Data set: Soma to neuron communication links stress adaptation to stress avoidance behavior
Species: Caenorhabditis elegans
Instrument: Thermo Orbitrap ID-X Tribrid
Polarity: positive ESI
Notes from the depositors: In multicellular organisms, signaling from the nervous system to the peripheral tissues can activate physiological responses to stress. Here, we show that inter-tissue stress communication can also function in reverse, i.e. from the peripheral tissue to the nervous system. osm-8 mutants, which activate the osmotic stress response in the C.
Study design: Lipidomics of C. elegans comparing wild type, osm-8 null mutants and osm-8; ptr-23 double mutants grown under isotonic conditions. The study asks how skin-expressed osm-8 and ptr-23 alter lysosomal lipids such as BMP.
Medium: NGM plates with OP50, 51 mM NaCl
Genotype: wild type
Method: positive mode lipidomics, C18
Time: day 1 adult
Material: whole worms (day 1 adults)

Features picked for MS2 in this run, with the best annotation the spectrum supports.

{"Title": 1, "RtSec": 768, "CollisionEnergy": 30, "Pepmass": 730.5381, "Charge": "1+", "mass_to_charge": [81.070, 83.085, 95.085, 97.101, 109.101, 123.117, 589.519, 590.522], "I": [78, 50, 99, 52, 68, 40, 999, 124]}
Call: Level 3: PE 35:2 | C40H76NO8P | [M+H]+. Sum composition; the individual chains are not resolved.
Annotated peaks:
589.519 C38H69O4+
123.117 C9H15+
109.101 C8H13+
97.101 C7H13+
95.085 C7H11+
83.085 C6H11+
81.070 C6H9+

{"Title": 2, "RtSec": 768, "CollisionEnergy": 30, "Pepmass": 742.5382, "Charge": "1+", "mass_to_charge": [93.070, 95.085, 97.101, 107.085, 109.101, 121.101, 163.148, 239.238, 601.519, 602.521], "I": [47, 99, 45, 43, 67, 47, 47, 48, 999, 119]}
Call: phosphatidylethanolamine; PE 36:3; C41H76NO8P; [M+H]+. Sum composition; the individual chains are not resolved.
Annotated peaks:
601.519 C39H69O4+
163.148 C12H19+
121.101 C9H13+
109.101 C8H13+
107.085 C8H11+
97.101 C7H13+
95.085 C7H11+
93.070 C7H9+

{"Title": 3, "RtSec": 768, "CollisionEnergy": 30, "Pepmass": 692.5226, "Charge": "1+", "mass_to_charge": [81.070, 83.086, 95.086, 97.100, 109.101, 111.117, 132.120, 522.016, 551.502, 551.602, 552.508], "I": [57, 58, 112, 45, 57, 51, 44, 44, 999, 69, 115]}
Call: PE 32:0, C37H74NO8P, [M+H]+; phosphatidylethanolamine by its class-specific fragments.
Annotated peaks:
551.502 C35H67O4+
111.117 C8H15+
109.101 C8H13+
97.100 C7H13+
95.086 C7H11+
83.086 C6H11+
81.070 C6H9+

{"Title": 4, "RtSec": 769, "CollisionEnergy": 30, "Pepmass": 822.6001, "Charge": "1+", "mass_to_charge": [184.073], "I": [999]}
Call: Ion formula probably C47H85NO8P+.
Annotated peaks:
184.073 C5H15NO4P+

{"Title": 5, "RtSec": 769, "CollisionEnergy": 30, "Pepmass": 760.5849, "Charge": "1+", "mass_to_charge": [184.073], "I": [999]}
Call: Fragments are those of a phosphatidylcholine. Mass fits PC 34:1, C42H82NO8P, as [M+H]+. Only the total of carbons and double bonds is known.
Annotated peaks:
184.073 C5H15NO4P+

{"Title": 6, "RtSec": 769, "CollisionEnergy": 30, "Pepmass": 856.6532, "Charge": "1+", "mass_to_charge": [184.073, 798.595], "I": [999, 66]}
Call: No annotation.

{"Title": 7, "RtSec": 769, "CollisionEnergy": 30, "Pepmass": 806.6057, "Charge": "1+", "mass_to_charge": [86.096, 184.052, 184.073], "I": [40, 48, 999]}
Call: Ion formula C47H85NO7P+; adduct and structure open.
Annotated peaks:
184.073 C5H15NO4P+
86.096 C5H12N+

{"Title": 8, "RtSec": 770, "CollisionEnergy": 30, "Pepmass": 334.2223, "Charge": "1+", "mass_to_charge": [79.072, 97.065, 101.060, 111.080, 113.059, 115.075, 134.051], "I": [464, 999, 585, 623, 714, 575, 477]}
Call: Ion formula C16H32NO6+; adduct and structure open.
Annotated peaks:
115.075 C6H11O2+
113.059 C6H9O2+
111.080 C7H11O+
101.060 C5H9O2+
97.065 C6H9O+

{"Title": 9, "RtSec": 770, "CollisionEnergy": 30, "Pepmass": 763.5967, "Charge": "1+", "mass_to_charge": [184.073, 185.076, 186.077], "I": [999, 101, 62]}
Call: Ion formula C41H84N2O8P+; adduct and structure open. This ion alone may not settle the call.
Annotated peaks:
184.073 C5H15NO4P+

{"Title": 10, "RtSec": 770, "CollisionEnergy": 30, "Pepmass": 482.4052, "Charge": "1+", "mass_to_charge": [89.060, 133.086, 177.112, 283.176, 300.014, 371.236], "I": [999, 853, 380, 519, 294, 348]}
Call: C25H56NO7+; most likely C25H52O7 as [M+NH4]+. No structure assigned. Likely class: Organooxygen compounds.
Candidates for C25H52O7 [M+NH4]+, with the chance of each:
28% CCCCCCCCCCCCCOCCOCCOCCOCCOCCOCCO
6% CCCCCCCCCCCC(C)OCCOCCOCCOCCOCCOCCO (in silico)
66% something else

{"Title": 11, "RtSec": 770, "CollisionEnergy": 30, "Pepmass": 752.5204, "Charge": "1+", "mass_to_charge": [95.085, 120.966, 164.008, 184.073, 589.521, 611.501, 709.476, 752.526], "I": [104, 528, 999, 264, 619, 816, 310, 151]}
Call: Ion formula C40H76NNaO8P+; adduct and structure open.
Annotated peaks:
752.526 precursor
709.476 C38H71NaO8P+
164.008 C2H8NNaO4P+
95.085 C7H11+

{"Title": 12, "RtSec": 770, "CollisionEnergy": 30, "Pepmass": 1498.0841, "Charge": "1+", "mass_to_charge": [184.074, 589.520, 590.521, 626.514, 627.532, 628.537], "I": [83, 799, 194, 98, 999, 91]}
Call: Not annotated.

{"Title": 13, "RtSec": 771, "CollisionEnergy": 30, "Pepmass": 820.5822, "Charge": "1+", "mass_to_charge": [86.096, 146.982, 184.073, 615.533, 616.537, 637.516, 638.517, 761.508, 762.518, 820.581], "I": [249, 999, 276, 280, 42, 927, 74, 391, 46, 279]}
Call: Ion formula probably C45H84NNaO8P+.
Annotated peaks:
820.581 precursor
761.508 C42H75NaO8P+
615.533 C40H71O4+
146.982 C2H5NaO4P+
86.096 C5H12N+

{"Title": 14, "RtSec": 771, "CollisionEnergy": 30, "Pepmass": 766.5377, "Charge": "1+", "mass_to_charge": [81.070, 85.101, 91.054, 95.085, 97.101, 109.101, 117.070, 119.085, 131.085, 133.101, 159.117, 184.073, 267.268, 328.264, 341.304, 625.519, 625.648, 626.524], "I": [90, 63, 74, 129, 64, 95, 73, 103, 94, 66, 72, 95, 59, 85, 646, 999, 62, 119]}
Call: Ion formula C43H77NO8P+; adduct and structure open.
Annotated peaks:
625.519 C41H69O4+
341.304 C21H41O3+
328.264 C22H34NO+
267.268 C18H35O+
184.073 C5H15NO4P+
159.117 C12H15+
133.101 C10H13+
131.085 C10H11+
119.085 C9H11+
117.070 C9H9+
109.101 C8H13+
97.101 C7H13+
95.085 C7H11+
91.054 C7H7+
85.101 C6H13+
81.070 C6H9+

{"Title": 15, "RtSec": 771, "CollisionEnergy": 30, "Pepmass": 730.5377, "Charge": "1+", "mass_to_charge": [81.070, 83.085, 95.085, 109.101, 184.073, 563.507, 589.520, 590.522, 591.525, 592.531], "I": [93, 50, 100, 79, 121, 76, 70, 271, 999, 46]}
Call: Ion formula C40H77NO8P+; adduct and structure open.
Annotated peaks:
184.073 C5H15NO4P+
109.101 C8H13+
95.085 C7H11+
83.085 C6H11+
81.070 C6H9+

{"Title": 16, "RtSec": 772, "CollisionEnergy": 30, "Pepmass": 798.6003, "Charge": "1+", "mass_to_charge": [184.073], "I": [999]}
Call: Ion formula probably C45H85NO8P+.
Annotated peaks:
184.073 C5H15NO4P+

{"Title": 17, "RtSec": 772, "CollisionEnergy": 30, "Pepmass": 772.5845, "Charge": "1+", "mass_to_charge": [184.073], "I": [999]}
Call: C43H83NO8P+; most likely C43H82NO8P as [M+H]+. No structure assigned.
Annotated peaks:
184.073 C5H15NO4P+

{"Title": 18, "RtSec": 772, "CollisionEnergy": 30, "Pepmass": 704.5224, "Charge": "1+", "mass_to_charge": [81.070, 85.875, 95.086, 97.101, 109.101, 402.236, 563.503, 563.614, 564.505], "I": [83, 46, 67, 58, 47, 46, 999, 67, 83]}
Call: Lipid: PE 33:1 (C38H74NO8P, [M+H]+).
Annotated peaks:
563.503 C36H67O4+
109.101 C8H13+
97.101 C7H13+
95.086 C7H11+
81.070 C6H9+

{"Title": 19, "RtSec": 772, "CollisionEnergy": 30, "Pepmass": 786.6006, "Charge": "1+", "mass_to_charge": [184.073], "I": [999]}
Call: Ion formula C44H85NO8P+; adduct and structure open. Likely class: Glycerophospholipids.
Annotated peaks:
184.073 C5H15NO4P+

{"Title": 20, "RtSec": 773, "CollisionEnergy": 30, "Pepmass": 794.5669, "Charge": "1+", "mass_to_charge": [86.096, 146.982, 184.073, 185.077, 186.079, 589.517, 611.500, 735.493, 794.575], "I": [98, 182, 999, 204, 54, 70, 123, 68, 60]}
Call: Ion formula C43H82NNaO8P+; adduct and structure open. This ion alone may not settle the call.
Annotated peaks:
735.493 C40H73NaO8P+
589.517 C38H69O4+
146.982 C2H5NaO4P+
86.096 C5H12N+

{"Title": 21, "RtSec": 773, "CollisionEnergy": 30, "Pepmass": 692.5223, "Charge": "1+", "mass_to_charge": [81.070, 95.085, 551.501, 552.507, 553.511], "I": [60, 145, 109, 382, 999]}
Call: Ion formula C37H75NO8P+; adduct and structure open.
Annotated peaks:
551.501 C35H67O4+
95.085 C7H11+
81.070 C6H9+

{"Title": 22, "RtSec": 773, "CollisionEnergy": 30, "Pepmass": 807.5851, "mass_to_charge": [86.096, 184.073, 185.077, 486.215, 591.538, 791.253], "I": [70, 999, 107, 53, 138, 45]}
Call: No annotation.

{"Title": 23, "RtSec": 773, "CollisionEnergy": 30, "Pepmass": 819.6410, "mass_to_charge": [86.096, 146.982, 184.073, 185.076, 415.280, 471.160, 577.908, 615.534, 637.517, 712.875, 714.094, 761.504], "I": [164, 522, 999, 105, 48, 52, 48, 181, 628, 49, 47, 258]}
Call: No confident match or formula.

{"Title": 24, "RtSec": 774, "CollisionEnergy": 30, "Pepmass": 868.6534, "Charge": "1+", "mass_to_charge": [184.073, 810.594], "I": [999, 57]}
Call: No annotation.

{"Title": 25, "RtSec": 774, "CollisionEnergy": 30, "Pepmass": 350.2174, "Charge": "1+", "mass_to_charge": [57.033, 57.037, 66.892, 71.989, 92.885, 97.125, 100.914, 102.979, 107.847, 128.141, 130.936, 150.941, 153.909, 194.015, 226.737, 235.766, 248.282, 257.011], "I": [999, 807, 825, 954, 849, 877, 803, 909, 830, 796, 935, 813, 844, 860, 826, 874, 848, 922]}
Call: No annotation.

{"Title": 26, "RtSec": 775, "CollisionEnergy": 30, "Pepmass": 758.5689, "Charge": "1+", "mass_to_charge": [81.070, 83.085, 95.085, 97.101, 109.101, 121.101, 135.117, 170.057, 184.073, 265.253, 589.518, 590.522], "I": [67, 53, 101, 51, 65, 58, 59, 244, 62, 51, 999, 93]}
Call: C42H81NO8P+; most likely C42H80NO8P as [M+H]+. No structure assigned. Likely class: Glycerophospholipids.
Annotated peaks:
589.518 C38H69O4+
265.253 C18H33O+
184.073 C5H15NO4P+
170.057 C4H13NO4P+
135.117 C10H15+
121.101 C9H13+
109.101 C8H13+
97.101 C7H13+
95.085 C7H11+
83.085 C6H11+
81.070 C6H9+
Candidates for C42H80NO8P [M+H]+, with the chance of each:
8% CCCCCCCC=CCCCCCCCC(=O)OCC(COP(=O)(O)OCCN(C)C)OC(=O)CCCCCCCC=CCCCCCCCC (in silico)
4% PE-NMe2(20:2(11Z,14Z)/15:0), CCCCCC=CCC=CCCCCCCCCCC(=O)OCC(COP(=O)(O)OCCN(C)C)OC(=O)CCCCCCCCCCCCCC
3% CCCCCCCC=CCCCCCCCC(=O)OC(COC(=O)CCCCCCCC=CCCCCCCCC)COP(=O)(O)OCCN(C)C (in silico)
85% something else

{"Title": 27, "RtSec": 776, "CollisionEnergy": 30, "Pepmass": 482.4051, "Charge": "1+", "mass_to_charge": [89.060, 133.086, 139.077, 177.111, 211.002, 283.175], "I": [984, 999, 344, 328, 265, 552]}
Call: C25H56NO7+; most likely C25H52O7 as [M+NH4]+. No structure assigned.
Annotated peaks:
283.175 C12H27O7+
Candidates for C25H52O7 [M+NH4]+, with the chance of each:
28% CCCCCCCCCCCCCOCCOCCOCCOCCOCCOCCO
6% CCCCCCCCCCCC(C)OCCOCCOCCOCCOCCOCCO (in silico)
66% something else

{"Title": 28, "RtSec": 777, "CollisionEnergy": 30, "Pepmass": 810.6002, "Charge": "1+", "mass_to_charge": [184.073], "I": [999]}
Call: C46H85NO8P+; most likely C46H84NO8P as [M+H]+. No structure assigned. Likely class: Glycerophospholipids.
Annotated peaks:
184.073 C5H15NO4P+

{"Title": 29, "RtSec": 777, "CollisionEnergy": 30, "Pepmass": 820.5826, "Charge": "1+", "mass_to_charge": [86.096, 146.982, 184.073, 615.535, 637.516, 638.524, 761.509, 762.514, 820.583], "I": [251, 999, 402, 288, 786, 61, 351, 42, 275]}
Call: Ion formula probably C45H84NNaO8P+.
Annotated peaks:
820.583 precursor
761.509 C42H75NaO8P+
638.524 C36H74NNaO4P+
146.982 C2H5NaO4P+
86.096 C5H12N+
